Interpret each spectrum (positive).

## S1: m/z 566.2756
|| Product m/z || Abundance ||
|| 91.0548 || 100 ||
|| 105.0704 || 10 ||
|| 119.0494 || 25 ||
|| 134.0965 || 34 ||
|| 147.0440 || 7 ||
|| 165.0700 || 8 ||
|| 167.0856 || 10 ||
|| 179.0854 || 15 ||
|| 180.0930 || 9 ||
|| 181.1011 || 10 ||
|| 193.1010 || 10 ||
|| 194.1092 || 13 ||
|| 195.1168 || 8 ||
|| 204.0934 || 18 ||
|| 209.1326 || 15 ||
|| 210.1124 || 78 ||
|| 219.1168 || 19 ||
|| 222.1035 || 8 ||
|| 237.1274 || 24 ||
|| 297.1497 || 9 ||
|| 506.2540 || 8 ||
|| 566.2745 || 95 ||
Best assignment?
Composition C32H40NO8+; not identified further. Energy setting: 27.5.
Assigned peaks: m/z 91.0548 C7H7+; m/z 105.0704 C8H9+; m/z 119.0494 C8H7O+; m/z 134.0965 C9H12N+; m/z 147.0440 C9H7O2+; m/z 165.0700 C13H9+; m/z 167.0856 C13H11+; m/z 179.0854 C14H11+; m/z 181.1011 C14H13+; m/z 193.1010 C15H13+; m/z 194.1092 C15H14+•; m/z 195.1168 C15H15+; m/z 204.0934 C16H12+•; m/z 209.1326 C16H17+; m/z 210.1124 C11H16NO3+; m/z 219.1168 C17H15+; m/z 237.1274 C17H17O+; m/z 297.1497 C19H21O3+; m/z 506.2540 C30H36NO6+ (C2H4O2 lost); m/z 566.2745 C32H40NO8+ (precursor)

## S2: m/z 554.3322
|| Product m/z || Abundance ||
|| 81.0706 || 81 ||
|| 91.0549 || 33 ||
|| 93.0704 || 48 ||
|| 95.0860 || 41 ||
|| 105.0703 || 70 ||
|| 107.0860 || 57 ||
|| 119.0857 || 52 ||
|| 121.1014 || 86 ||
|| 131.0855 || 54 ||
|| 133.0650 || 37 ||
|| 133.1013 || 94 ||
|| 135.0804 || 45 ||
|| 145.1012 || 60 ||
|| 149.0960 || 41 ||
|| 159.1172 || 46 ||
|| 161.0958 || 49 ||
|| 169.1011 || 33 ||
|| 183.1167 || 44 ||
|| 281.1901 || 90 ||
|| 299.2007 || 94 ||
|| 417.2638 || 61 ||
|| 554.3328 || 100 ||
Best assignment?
Likely formula C29H44O9 ([M+NH4]+, ion C29H48NO9+). Class: Prenol lipids. Energy setting: 27.5.
Assigned peaks: m/z 81.0706 C6H9+; m/z 91.0549 C7H7+; m/z 93.0704 C7H9+; m/z 95.0860 C7H11+; m/z 105.0703 C8H9+; m/z 107.0860 C8H11+; m/z 119.0857 C9H11+; m/z 121.1014 C9H13+; m/z 131.0855 C10H11+; m/z 133.0650 C9H9O+; m/z 133.1013 C10H13+; m/z 135.0804 C9H11O+; m/z 145.1012 C11H13+; m/z 149.0960 C10H13O+; m/z 159.1172 C12H15+; m/z 161.0958 C11H13O+; m/z 169.1011 C13H13+; m/z 183.1167 C14H15+; m/z 281.1901 C20H25O+; m/z 299.2007 C20H27O2+; m/z 417.2638 C25H37O5+; m/z 554.3328 C29H48NO9+ (precursor)

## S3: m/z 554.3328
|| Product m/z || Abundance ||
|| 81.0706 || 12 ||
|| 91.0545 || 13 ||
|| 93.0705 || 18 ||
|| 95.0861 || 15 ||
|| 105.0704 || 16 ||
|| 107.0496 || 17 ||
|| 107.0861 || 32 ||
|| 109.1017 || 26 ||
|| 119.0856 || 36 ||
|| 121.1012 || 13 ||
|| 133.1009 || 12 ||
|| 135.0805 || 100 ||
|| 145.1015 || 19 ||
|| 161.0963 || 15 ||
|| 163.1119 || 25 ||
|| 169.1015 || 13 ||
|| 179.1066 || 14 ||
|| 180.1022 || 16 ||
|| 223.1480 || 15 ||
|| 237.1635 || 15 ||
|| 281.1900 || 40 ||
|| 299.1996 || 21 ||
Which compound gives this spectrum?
Likely formula C29H44O9 ([M+NH4]+, ion C29H48NO9+). Energy setting: 27.5.
Assigned peaks: m/z 81.0706 C6H9+; m/z 91.0545 C7H7+; m/z 93.0705 C7H9+; m/z 95.0861 C7H11+; m/z 105.0704 C8H9+; m/z 107.0496 C7H7O+; m/z 107.0861 C8H11+; m/z 109.1017 C8H13+; m/z 119.0856 C9H11+; m/z 121.1012 C9H13+; m/z 133.1009 C10H13+; m/z 135.0805 C9H11O+; m/z 145.1015 C11H13+; m/z 161.0963 C11H13O+; m/z 163.1119 C11H15O+; m/z 169.1015 C13H13+; m/z 179.1066 C11H15O2+; m/z 180.1022 C10H14NO2+; m/z 223.1480 C17H19+; m/z 237.1635 C18H21+; m/z 281.1900 C20H25O+

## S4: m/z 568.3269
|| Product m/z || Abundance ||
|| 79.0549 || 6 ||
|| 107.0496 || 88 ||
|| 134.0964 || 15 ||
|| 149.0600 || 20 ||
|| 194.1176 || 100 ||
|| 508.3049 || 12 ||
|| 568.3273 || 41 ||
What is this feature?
Likely formula C33H45NO7 ([M+H]+, ion C33H46NO7+). Class: Prenol lipids. Energy setting: 27.5.
Assigned peaks: m/z 79.0549 C6H7+; m/z 107.0496 C7H7O+; m/z 134.0964 C9H12N+; m/z 149.0600 C9H9O2+; m/z 194.1176 C11H16NO2+; m/z 508.3049 C31H42NO5+ (C2H4O2 lost); m/z 568.3273 C33H46NO7+ (precursor)

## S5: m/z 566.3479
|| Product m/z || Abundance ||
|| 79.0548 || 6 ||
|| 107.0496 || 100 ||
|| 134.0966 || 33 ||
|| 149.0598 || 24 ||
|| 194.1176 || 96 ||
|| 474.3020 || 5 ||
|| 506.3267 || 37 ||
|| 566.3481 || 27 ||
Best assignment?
Likely formula C34H47NO6 ([M+H]+, ion C34H48NO6+). Class: Prenol lipids. Energy setting: 27.5.
Assigned peaks: m/z 79.0548 C6H7+; m/z 107.0496 C7H7O+; m/z 134.0966 C9H12N+; m/z 149.0598 C9H9O2+; m/z 194.1176 C11H16NO2+; m/z 474.3020 C31H40NO3+ (C3H8O3 lost); m/z 506.3267 C32H44NO4+ (C2H4O2 lost); m/z 566.3481 C34H48NO6+ (precursor)

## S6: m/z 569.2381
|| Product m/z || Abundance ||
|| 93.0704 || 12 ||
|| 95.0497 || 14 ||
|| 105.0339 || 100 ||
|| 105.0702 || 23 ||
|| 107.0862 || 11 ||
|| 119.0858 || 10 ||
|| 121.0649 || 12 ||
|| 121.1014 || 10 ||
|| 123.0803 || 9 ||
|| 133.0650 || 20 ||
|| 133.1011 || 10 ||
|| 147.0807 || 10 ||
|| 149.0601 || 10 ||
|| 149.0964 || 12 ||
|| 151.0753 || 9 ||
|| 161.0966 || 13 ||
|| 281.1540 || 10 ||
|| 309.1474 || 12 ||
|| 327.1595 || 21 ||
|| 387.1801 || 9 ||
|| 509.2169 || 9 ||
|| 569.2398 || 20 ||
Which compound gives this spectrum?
Level 3: related to the [M+H]+ ion of Baccatin III, CC(=O)OC1=C2C(C)C(O)CC(O)(C(OC(=O)c3ccccc3)C3C4(OC(C)=O)COC4CC(O)C3(C)C1=O)C2(C)C, with -H2O (-18.0106 Da). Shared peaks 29, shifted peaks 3. Ion formula C31H37O10+. The formula is firmer than the structure. Energy setting: 27.5.
Assigned peaks: m/z 93.0704 C7H9+; m/z 95.0497 C6H7O+; m/z 105.0339 C7H5O+; m/z 105.0702 C8H9+; m/z 107.0862 C8H11+; m/z 119.0858 C9H11+; m/z 121.0649 C8H9O+; m/z 121.1014 C9H13+; m/z 123.0803 C8H11O+; m/z 133.0650 C9H9O+; m/z 133.1011 C10H13+; m/z 147.0807 C10H11O+; m/z 149.0601 C9H9O2+; m/z 149.0964 C10H13O+; m/z 151.0753 C9H11O2+; m/z 161.0966 C11H13O+; m/z 281.1540 C19H21O2+; m/z 327.1595 C20H23O4+; m/z 387.1801 C22H27O6+; m/z 569.2398 C31H37O10+ (precursor)

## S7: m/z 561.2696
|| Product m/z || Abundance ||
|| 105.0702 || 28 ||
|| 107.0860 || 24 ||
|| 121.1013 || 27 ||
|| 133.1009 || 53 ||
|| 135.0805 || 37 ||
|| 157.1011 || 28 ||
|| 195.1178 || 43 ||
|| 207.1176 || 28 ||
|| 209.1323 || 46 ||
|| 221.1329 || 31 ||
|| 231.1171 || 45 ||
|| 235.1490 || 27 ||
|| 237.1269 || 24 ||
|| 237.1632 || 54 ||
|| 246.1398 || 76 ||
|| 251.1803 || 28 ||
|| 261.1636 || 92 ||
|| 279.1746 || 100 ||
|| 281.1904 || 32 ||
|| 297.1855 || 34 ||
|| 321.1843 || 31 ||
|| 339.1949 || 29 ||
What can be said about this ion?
Composition C30H41O10+; not identified further. Class: Prenol lipids. Energy setting: 27.5.
Assigned peaks: m/z 105.0702 C8H9+; m/z 107.0860 C8H11+; m/z 121.1013 C9H13+; m/z 133.1009 C10H13+; m/z 135.0805 C9H11O+; m/z 157.1011 C12H13+; m/z 195.1178 C15H15+; m/z 207.1176 C16H15+; m/z 209.1323 C16H17+; m/z 221.1329 C17H17+; m/z 231.1171 C18H15+; m/z 235.1490 C18H19+; m/z 237.1269 C17H17O+; m/z 237.1632 C18H21+; m/z 246.1398 C19H18+•; m/z 251.1803 C19H23+; m/z 261.1636 C20H21+; m/z 279.1746 C20H23O+; m/z 281.1904 C20H25O+; m/z 297.1855 C20H25O2+; m/z 321.1843 C22H25O2+; m/z 339.1949 C22H27O3+

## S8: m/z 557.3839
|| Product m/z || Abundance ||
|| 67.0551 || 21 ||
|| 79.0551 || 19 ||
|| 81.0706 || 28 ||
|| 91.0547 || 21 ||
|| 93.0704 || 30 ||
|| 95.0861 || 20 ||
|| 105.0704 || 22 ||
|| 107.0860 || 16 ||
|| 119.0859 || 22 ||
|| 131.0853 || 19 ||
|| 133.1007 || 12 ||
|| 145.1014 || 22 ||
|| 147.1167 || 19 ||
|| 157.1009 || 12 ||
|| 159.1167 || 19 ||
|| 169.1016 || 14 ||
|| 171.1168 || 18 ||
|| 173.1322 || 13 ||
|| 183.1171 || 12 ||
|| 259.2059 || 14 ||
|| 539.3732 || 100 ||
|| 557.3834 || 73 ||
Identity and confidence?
Composition C34H53O6+; not identified further. Energy setting: 27.5.
Assigned peaks: m/z 67.0551 C5H7+; m/z 79.0551 C6H7+; m/z 81.0706 C6H9+; m/z 91.0547 C7H7+; m/z 93.0704 C7H9+; m/z 95.0861 C7H11+; m/z 105.0704 C8H9+; m/z 107.0860 C8H11+; m/z 119.0859 C9H11+; m/z 131.0853 C10H11+; m/z 133.1007 C10H13+; m/z 145.1014 C11H13+; m/z 147.1167 C11H15+; m/z 157.1009 C12H13+; m/z 159.1167 C12H15+; m/z 169.1016 C13H13+; m/z 171.1168 C13H15+; m/z 173.1322 C13H17+; m/z 183.1171 C14H15+; m/z 259.2059 C18H27O+; m/z 539.3732 C34H51O5+ (H2O lost); m/z 557.3834 C34H53O6+ (precursor)

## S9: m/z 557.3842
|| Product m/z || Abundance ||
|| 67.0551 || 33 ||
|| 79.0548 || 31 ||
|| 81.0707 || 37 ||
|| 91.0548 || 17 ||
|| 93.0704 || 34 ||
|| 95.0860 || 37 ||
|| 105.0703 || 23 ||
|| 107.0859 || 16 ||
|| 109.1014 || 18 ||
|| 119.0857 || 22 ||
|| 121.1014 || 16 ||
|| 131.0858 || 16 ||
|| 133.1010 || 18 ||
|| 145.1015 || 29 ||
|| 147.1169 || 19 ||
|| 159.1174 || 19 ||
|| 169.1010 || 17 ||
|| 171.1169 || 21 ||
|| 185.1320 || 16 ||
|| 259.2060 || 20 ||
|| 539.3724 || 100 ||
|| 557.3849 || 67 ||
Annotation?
Composition C34H53O6+; not identified further. Energy setting: 27.5.
Assigned peaks: m/z 67.0551 C5H7+; m/z 79.0548 C6H7+; m/z 81.0707 C6H9+; m/z 91.0548 C7H7+; m/z 93.0704 C7H9+; m/z 95.0860 C7H11+; m/z 105.0703 C8H9+; m/z 107.0859 C8H11+; m/z 109.1014 C8H13+; m/z 119.0857 C9H11+; m/z 121.1014 C9H13+; m/z 131.0858 C10H11+; m/z 133.1010 C10H13+; m/z 145.1015 C11H13+; m/z 147.1169 C11H15+; m/z 159.1174 C12H15+; m/z 169.1010 C13H13+; m/z 171.1169 C13H15+; m/z 185.1320 C14H17+; m/z 259.2060 C18H27O+; m/z 539.3724 C34H51O5+ (H2O lost); m/z 557.3849 C34H53O6+ (precursor)

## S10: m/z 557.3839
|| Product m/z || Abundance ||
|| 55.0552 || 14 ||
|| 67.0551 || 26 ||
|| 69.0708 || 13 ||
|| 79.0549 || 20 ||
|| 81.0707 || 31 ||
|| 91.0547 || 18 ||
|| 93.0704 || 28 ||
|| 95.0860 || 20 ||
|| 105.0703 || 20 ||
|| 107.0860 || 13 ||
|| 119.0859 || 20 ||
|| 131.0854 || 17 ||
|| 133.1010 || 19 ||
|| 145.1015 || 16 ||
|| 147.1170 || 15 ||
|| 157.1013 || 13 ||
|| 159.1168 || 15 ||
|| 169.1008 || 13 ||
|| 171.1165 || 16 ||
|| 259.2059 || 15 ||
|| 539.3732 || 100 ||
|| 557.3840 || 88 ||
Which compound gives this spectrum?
Composition C34H53O6+; not identified further. Energy setting: 27.5.
Assigned peaks: m/z 55.0552 C4H7+; m/z 67.0551 C5H7+; m/z 69.0708 C5H9+; m/z 79.0549 C6H7+; m/z 81.0707 C6H9+; m/z 91.0547 C7H7+; m/z 93.0704 C7H9+; m/z 95.0860 C7H11+; m/z 105.0703 C8H9+; m/z 107.0860 C8H11+; m/z 119.0859 C9H11+; m/z 131.0854 C10H11+; m/z 133.1010 C10H13+; m/z 145.1015 C11H13+; m/z 147.1170 C11H15+; m/z 157.1013 C12H13+; m/z 159.1168 C12H15+; m/z 169.1008 C13H13+; m/z 171.1165 C13H15+; m/z 259.2059 C18H27O+; m/z 539.3732 C34H51O5+ (H2O lost); m/z 557.3840 C34H53O6+ (precursor)

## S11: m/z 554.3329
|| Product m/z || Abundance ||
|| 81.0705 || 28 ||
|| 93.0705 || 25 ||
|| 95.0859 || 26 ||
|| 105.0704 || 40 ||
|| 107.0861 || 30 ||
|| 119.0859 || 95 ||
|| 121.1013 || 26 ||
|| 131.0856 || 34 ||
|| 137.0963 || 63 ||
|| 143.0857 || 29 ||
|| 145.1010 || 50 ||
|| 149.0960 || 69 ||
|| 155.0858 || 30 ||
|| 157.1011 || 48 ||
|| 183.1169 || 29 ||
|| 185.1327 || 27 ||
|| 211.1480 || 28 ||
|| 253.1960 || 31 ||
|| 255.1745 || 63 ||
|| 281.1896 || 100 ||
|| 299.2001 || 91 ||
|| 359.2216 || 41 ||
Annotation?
Likely formula C29H44O9 ([M+NH4]+, ion C29H48NO9+). Class: Prenol lipids. Energy setting: 27.5.
Assigned peaks: m/z 81.0705 C6H9+; m/z 93.0705 C7H9+; m/z 95.0859 C7H11+; m/z 105.0704 C8H9+; m/z 107.0861 C8H11+; m/z 119.0859 C9H11+; m/z 121.1013 C9H13+; m/z 131.0856 C10H11+; m/z 137.0963 C9H13O+; m/z 143.0857 C11H11+; m/z 145.1010 C11H13+; m/z 149.0960 C10H13O+; m/z 155.0858 C12H11+; m/z 157.1011 C12H13+; m/z 183.1169 C14H15+; m/z 185.1327 C14H17+; m/z 211.1480 C16H19+; m/z 253.1960 C19H25+; m/z 255.1745 C18H23O+; m/z 281.1896 C20H25O+; m/z 299.2001 C20H27O2+; m/z 359.2216 C22H31O4+

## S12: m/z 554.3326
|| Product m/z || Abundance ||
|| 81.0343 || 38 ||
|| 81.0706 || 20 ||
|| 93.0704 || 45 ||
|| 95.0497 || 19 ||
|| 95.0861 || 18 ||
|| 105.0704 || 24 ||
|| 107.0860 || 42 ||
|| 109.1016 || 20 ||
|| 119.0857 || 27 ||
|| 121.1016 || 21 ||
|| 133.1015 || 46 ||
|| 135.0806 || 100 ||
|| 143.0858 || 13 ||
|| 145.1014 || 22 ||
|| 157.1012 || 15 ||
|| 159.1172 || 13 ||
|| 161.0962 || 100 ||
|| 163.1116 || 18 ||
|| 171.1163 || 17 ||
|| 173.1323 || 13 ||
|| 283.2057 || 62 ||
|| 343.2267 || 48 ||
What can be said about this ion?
Likely formula C29H44O9 ([M+NH4]+, ion C29H48NO9+). Energy setting: 27.5.
Assigned peaks: m/z 81.0343 C5H5O+; m/z 81.0706 C6H9+; m/z 93.0704 C7H9+; m/z 95.0497 C6H7O+; m/z 95.0861 C7H11+; m/z 105.0704 C8H9+; m/z 107.0860 C8H11+; m/z 109.1016 C8H13+; m/z 119.0857 C9H11+; m/z 121.1016 C9H13+; m/z 133.1015 C10H13+; m/z 135.0806 C9H11O+; m/z 143.0858 C11H11+; m/z 145.1014 C11H13+; m/z 157.1012 C12H13+; m/z 159.1172 C12H15+; m/z 161.0962 C11H13O+; m/z 163.1116 C11H15O+; m/z 171.1163 C13H15+; m/z 173.1323 C13H17+; m/z 283.2057 C20H27O+; m/z 343.2267 C22H31O3+

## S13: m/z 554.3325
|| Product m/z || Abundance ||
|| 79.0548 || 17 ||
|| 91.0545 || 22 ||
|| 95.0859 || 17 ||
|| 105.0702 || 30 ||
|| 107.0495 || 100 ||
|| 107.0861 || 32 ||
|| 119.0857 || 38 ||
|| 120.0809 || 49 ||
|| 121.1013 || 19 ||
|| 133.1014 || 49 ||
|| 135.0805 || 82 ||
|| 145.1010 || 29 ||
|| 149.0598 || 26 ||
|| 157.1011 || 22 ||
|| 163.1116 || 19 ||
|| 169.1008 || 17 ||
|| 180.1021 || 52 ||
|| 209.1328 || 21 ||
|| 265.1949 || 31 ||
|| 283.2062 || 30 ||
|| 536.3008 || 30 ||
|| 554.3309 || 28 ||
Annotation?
Composition C29H48NO9+; not identified further. Energy setting: 27.5.
Assigned peaks: m/z 79.0548 C6H7+; m/z 91.0545 C7H7+; m/z 95.0859 C7H11+; m/z 105.0702 C8H9+; m/z 107.0495 C7H7O+; m/z 107.0861 C8H11+; m/z 119.0857 C9H11+; m/z 121.1013 C9H13+; m/z 133.1014 C10H13+; m/z 135.0805 C9H11O+; m/z 145.1010 C11H13+; m/z 149.0598 C9H9O2+; m/z 157.1011 C12H13+; m/z 163.1116 C11H15O+; m/z 169.1008 C13H13+; m/z 180.1021 C10H14NO2+; m/z 209.1328 C16H17+; m/z 265.1949 C20H25+; m/z 283.2062 C20H27O+; m/z 554.3309 C29H48NO9+ (precursor)

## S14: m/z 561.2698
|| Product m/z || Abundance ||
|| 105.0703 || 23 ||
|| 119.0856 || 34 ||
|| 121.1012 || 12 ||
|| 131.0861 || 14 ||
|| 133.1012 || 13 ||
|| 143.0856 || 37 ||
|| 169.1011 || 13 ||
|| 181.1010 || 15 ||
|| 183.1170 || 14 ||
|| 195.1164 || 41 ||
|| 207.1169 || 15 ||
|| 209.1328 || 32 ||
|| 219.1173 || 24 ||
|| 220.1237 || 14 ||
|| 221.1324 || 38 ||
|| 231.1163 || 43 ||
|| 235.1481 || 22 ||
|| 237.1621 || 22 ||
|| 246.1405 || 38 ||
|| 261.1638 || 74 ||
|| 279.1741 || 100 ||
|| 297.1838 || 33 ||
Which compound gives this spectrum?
Composition C30H41O10+; not identified further. Class: Prenol lipids. Energy setting: 27.5.
Assigned peaks: m/z 105.0703 C8H9+; m/z 119.0856 C9H11+; m/z 121.1012 C9H13+; m/z 131.0861 C10H11+; m/z 133.1012 C10H13+; m/z 143.0856 C11H11+; m/z 169.1011 C13H13+; m/z 181.1010 C14H13+; m/z 183.1170 C14H15+; m/z 195.1164 C15H15+; m/z 207.1169 C16H15+; m/z 209.1328 C16H17+; m/z 219.1173 C17H15+; m/z 221.1324 C17H17+; m/z 231.1163 C18H15+; m/z 235.1481 C18H19+; m/z 246.1405 C19H18+•; m/z 261.1638 C20H21+; m/z 279.1741 C20H23O+

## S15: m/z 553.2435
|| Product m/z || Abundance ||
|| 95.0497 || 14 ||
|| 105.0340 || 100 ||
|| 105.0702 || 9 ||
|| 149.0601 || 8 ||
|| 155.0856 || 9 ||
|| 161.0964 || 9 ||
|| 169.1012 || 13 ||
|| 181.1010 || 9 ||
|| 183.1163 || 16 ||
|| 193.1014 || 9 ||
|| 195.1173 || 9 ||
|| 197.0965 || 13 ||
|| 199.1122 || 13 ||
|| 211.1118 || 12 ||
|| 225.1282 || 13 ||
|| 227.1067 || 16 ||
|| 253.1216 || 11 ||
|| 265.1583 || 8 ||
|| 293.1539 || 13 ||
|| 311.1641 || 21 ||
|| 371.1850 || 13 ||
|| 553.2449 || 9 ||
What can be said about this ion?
Composition C31H37O9+; not identified further. Energy setting: 27.5.
Assigned peaks: m/z 95.0497 C6H7O+; m/z 105.0340 C7H5O+; m/z 105.0702 C8H9+; m/z 149.0601 C9H9O2+; m/z 155.0856 C12H11+; m/z 161.0964 C11H13O+; m/z 169.1012 C13H13+; m/z 181.1010 C14H13+; m/z 183.1163 C14H15+; m/z 193.1014 C15H13+; m/z 195.1173 C15H15+; m/z 197.0965 C14H13O+; m/z 199.1122 C14H15O+; m/z 211.1118 C15H15O+; m/z 225.1282 C16H17O+; m/z 227.1067 C15H15O2+; m/z 253.1216 C17H17O2+; m/z 265.1583 C19H21O+; m/z 293.1539 C20H21O2+; m/z 311.1641 C20H23O3+; m/z 371.1850 C22H27O5+; m/z 553.2449 C31H37O9+ (precursor)

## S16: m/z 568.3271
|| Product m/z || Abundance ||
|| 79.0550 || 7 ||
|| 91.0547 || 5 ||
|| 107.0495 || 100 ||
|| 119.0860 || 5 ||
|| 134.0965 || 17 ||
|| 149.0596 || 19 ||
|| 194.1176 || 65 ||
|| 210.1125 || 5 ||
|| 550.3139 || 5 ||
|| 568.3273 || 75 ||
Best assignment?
Composition C33H46NO7+; not identified further. Class: Prenol lipids. Energy setting: 27.5.
Assigned peaks: m/z 79.0550 C6H7+; m/z 91.0547 C7H7+; m/z 107.0495 C7H7O+; m/z 119.0860 C9H11+; m/z 134.0965 C9H12N+; m/z 149.0596 C9H9O2+; m/z 194.1176 C11H16NO2+; m/z 210.1125 C11H16NO3+; m/z 568.3273 C33H46NO7+ (precursor)

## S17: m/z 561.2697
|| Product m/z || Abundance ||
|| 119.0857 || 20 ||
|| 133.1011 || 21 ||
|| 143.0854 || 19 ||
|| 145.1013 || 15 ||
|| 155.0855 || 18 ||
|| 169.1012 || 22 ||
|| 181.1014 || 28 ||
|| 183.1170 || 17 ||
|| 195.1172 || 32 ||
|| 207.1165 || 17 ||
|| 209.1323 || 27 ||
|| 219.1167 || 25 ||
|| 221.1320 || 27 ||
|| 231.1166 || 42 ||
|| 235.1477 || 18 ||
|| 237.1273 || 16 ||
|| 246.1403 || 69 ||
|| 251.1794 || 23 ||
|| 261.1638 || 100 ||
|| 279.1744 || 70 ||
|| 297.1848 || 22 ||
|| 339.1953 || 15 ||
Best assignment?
Composition C30H41O10+; not identified further. Class: Prenol lipids. Energy setting: 27.5.
Assigned peaks: m/z 119.0857 C9H11+; m/z 133.1011 C10H13+; m/z 143.0854 C11H11+; m/z 145.1013 C11H13+; m/z 155.0855 C12H11+; m/z 169.1012 C13H13+; m/z 181.1014 C14H13+; m/z 183.1170 C14H15+; m/z 195.1172 C15H15+; m/z 207.1165 C16H15+; m/z 209.1323 C16H17+; m/z 219.1167 C17H15+; m/z 221.1320 C17H17+; m/z 231.1166 C18H15+; m/z 235.1477 C18H19+; m/z 237.1273 C17H17O+; m/z 246.1403 C19H18+•; m/z 251.1794 C19H23+; m/z 261.1638 C20H21+; m/z 279.1744 C20H23O+; m/z 297.1848 C20H25O2+; m/z 339.1953 C22H27O3+

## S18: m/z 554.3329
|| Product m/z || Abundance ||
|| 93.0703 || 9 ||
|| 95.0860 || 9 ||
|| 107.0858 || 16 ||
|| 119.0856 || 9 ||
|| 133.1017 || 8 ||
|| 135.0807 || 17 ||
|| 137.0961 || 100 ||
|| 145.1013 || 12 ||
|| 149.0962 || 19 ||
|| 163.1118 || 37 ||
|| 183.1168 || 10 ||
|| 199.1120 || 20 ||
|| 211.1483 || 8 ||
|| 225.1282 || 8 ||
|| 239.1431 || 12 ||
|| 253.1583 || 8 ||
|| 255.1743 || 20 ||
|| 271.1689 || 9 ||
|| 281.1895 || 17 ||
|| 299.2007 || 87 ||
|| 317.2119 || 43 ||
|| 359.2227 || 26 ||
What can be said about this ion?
Likely formula C29H44O9 ([M+NH4]+, ion C29H48NO9+). Class: Prenol lipids. Energy setting: 27.5.
Assigned peaks: m/z 93.0703 C7H9+; m/z 95.0860 C7H11+; m/z 107.0858 C8H11+; m/z 119.0856 C9H11+; m/z 133.1017 C10H13+; m/z 135.0807 C9H11O+; m/z 137.0961 C9H13O+; m/z 145.1013 C11H13+; m/z 149.0962 C10H13O+; m/z 163.1118 C11H15O+; m/z 183.1168 C14H15+; m/z 199.1120 C14H15O+; m/z 211.1483 C16H19+; m/z 225.1282 C16H17O+; m/z 239.1431 C17H19O+; m/z 253.1583 C18H21O+; m/z 255.1743 C18H23O+; m/z 271.1689 C18H23O2+; m/z 281.1895 C20H25O+; m/z 299.2007 C20H27O2+; m/z 317.2119 C20H29O3+; m/z 359.2227 C22H31O4+

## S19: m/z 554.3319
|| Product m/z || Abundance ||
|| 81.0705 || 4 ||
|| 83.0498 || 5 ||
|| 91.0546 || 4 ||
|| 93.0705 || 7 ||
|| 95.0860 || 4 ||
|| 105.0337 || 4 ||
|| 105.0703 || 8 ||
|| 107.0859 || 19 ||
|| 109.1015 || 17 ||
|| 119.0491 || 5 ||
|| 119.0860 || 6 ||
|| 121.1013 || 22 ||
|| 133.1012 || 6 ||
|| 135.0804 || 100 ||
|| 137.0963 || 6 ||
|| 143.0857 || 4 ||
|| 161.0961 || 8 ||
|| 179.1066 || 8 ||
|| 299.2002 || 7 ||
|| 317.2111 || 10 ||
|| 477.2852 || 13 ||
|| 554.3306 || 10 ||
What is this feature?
Likely formula C29H44O9 ([M+NH4]+, ion C29H48NO9+). Energy setting: 27.5.
Assigned peaks: m/z 81.0705 C6H9+; m/z 83.0498 C5H7O+; m/z 93.0705 C7H9+; m/z 105.0703 C8H9+; m/z 107.0859 C8H11+; m/z 109.1015 C8H13+; m/z 119.0491 C8H7O+; m/z 119.0860 C9H11+; m/z 121.1013 C9H13+; m/z 133.1012 C10H13+; m/z 135.0804 C9H11O+; m/z 137.0963 C9H13O+; m/z 161.0961 C11H13O+; m/z 179.1066 C11H15O2+; m/z 299.2002 C20H27O2+; m/z 317.2111 C20H29O3+; m/z 477.2852 C27H41O7+ (C2H7NO2 lost); m/z 554.3306 C29H48NO9+ (precursor)

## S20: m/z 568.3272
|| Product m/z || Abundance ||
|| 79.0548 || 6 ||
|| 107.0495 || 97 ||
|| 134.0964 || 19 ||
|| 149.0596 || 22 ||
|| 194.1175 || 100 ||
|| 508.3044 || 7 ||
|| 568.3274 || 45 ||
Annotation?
Likely formula C33H45NO7 ([M+H]+, ion C33H46NO7+). Class: Prenol lipids. Energy setting: 27.5.
Assigned peaks: m/z 79.0548 C6H7+; m/z 107.0495 C7H7O+; m/z 134.0964 C9H12N+; m/z 149.0596 C9H9O2+; m/z 194.1175 C11H16NO2+; m/z 568.3274 C33H46NO7+ (precursor)

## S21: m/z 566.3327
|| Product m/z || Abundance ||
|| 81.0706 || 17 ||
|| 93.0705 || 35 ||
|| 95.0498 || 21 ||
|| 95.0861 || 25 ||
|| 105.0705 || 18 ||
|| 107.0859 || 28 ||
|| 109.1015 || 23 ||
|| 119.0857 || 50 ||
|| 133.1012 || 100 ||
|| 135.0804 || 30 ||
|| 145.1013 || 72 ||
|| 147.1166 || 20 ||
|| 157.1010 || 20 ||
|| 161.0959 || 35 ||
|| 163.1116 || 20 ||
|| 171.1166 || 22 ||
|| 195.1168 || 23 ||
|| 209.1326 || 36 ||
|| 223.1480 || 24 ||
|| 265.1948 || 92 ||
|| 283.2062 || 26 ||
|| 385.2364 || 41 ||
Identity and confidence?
Likely formula C30H44O9 ([M+NH4]+, ion C30H48NO9+). Class: Prenol lipids. Energy setting: 27.5.
Assigned peaks: m/z 81.0706 C6H9+; m/z 93.0705 C7H9+; m/z 95.0498 C6H7O+; m/z 95.0861 C7H11+; m/z 105.0705 C8H9+; m/z 107.0859 C8H11+; m/z 109.1015 C8H13+; m/z 119.0857 C9H11+; m/z 133.1012 C10H13+; m/z 135.0804 C9H11O+; m/z 145.1013 C11H13+; m/z 147.1166 C11H15+; m/z 157.1010 C12H13+; m/z 161.0959 C11H13O+; m/z 163.1116 C11H15O+; m/z 171.1166 C13H15+; m/z 195.1168 C15H15+; m/z 209.1326 C16H17+; m/z 223.1480 C17H19+; m/z 265.1948 C20H25+; m/z 283.2062 C20H27O+
Ranked candidates for C30H44O9 [M+NH4]+: C=C1C(OC(C)=O)CCC2(C)CC(OC(C)=O)C3=C(C)CC(OC(=O)C(C)CO)C(C(OC(C)=O)C12)C3(C)C (in silico): 12%; not listed: 88%

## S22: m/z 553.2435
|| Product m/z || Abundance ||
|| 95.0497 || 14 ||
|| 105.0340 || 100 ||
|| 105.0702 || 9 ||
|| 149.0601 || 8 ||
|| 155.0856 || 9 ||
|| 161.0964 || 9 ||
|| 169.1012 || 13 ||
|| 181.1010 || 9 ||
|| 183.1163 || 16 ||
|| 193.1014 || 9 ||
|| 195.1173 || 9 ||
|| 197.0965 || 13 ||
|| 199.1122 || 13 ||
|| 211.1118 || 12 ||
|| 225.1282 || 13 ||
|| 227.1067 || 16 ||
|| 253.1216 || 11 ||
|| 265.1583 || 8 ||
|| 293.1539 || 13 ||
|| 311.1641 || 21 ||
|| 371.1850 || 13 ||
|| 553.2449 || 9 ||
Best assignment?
Composition C31H37O9+; not identified further. Energy setting: 27.5.
Assigned peaks: m/z 95.0497 C6H7O+; m/z 105.0340 C7H5O+; m/z 105.0702 C8H9+; m/z 149.0601 C9H9O2+; m/z 155.0856 C12H11+; m/z 161.0964 C11H13O+; m/z 169.1012 C13H13+; m/z 181.1010 C14H13+; m/z 183.1163 C14H15+; m/z 193.1014 C15H13+; m/z 195.1173 C15H15+; m/z 197.0965 C14H13O+; m/z 199.1122 C14H15O+; m/z 211.1118 C15H15O+; m/z 225.1282 C16H17O+; m/z 227.1067 C15H15O2+; m/z 253.1216 C17H17O2+; m/z 265.1583 C19H21O+; m/z 293.1539 C20H21O2+; m/z 311.1641 C20H23O3+; m/z 371.1850 C22H27O5+; m/z 553.2449 C31H37O9+ (precursor)

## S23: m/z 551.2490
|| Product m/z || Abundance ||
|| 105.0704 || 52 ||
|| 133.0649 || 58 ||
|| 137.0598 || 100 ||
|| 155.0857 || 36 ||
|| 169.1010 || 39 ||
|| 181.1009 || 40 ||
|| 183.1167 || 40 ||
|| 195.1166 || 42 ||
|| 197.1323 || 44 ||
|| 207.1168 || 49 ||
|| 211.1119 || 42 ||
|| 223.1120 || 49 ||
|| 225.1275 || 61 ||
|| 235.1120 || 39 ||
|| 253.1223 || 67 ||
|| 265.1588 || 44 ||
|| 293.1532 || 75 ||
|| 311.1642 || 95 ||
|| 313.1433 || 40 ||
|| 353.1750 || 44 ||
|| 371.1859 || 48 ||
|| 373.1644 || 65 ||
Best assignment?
Likely formula C28H38O11 ([M+H]+, ion C28H39O11+). Energy setting: 27.5.
Assigned peaks: m/z 105.0704 C8H9+; m/z 133.0649 C9H9O+; m/z 137.0598 C8H9O2+; m/z 155.0857 C12H11+; m/z 169.1010 C13H13+; m/z 181.1009 C14H13+; m/z 183.1167 C14H15+; m/z 195.1166 C15H15+; m/z 197.1323 C15H17+; m/z 207.1168 C16H15+; m/z 211.1119 C15H15O+; m/z 223.1120 C16H15O+; m/z 225.1275 C16H17O+; m/z 235.1120 C17H15O+; m/z 253.1223 C17H17O2+; m/z 265.1588 C19H21O+; m/z 293.1532 C20H21O2+; m/z 311.1642 C20H23O3+; m/z 313.1433 C19H21O4+; m/z 353.1750 C22H25O4+; m/z 371.1859 C22H27O5+; m/z 373.1644 C21H25O6+

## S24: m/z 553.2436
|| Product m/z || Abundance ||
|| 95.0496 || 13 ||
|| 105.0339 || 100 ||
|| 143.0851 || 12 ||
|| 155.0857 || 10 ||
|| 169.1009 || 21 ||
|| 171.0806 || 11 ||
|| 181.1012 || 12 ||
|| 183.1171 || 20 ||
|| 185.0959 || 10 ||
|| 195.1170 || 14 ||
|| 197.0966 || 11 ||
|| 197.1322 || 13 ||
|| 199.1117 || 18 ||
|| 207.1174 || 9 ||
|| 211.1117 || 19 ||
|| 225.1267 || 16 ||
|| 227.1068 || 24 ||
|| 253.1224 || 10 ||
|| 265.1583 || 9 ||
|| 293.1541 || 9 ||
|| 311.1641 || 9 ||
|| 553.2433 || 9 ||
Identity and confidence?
Composition C31H37O9+; not identified further. Energy setting: 27.5.
Assigned peaks: m/z 95.0496 C6H7O+; m/z 105.0339 C7H5O+; m/z 143.0851 C11H11+; m/z 155.0857 C12H11+; m/z 169.1009 C13H13+; m/z 171.0806 C12H11O+; m/z 181.1012 C14H13+; m/z 183.1171 C14H15+; m/z 185.0959 C13H13O+; m/z 195.1170 C15H15+; m/z 197.0966 C14H13O+; m/z 197.1322 C15H17+; m/z 199.1117 C14H15O+; m/z 207.1174 C16H15+; m/z 211.1117 C15H15O+; m/z 225.1267 C16H17O+; m/z 227.1068 C15H15O2+; m/z 253.1224 C17H17O2+; m/z 265.1583 C19H21O+; m/z 293.1541 C20H21O2+; m/z 311.1641 C20H23O3+; m/z 553.2433 C31H37O9+ (precursor)

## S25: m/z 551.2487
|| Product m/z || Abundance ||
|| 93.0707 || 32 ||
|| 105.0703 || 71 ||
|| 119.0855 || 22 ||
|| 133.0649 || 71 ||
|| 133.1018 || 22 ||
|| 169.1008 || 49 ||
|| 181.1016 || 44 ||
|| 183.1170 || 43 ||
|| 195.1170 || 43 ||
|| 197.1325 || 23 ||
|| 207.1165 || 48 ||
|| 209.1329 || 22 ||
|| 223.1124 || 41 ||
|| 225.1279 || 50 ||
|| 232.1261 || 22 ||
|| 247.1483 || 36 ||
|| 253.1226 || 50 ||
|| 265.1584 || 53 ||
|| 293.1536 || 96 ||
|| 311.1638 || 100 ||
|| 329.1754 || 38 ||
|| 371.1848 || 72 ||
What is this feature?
Likely formula C28H38O11 ([M+H]+, ion C28H39O11+). Energy setting: 27.5.
Assigned peaks: m/z 93.0707 C7H9+; m/z 105.0703 C8H9+; m/z 119.0855 C9H11+; m/z 133.0649 C9H9O+; m/z 133.1018 C10H13+; m/z 169.1008 C13H13+; m/z 181.1016 C14H13+; m/z 183.1170 C14H15+; m/z 195.1170 C15H15+; m/z 197.1325 C15H17+; m/z 207.1165 C16H15+; m/z 209.1329 C16H17+; m/z 223.1124 C16H15O+; m/z 225.1279 C16H17O+; m/z 247.1483 C19H19+; m/z 253.1226 C17H17O2+; m/z 265.1584 C19H21O+; m/z 293.1536 C20H21O2+; m/z 311.1638 C20H23O3+; m/z 329.1754 C20H25O4+; m/z 371.1848 C22H27O5+

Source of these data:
Source given for the study: Taxus wallichiana var. chinensis
MS platform: Q Exactive
Data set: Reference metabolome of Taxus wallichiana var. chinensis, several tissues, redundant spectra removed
